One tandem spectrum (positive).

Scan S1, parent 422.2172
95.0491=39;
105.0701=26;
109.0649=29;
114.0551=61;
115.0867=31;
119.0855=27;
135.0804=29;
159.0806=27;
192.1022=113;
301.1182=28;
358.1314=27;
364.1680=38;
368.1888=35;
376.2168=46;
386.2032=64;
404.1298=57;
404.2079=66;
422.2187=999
Ion formula C22H32NO7+; adduct and structure open. Confidence 0.93. RT = 3.8 min.
Peak assignments: 95.0491 = C6H7O+; 105.0701 = C8H9+; 109.0649 = C7H9O+; 114.0551 = C5H8NO2+; 119.0855 = C9H11+; 135.0804 = C9H11O+; 159.0806 = C11H11O+; 192.1022 = C11H14NO2+; 404.2079 = C22H30NO6+; 422.2187 = C22H32NO7+ precursor

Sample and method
Source given for the study: environmental samples
Instrument: Q Exactive
Preparation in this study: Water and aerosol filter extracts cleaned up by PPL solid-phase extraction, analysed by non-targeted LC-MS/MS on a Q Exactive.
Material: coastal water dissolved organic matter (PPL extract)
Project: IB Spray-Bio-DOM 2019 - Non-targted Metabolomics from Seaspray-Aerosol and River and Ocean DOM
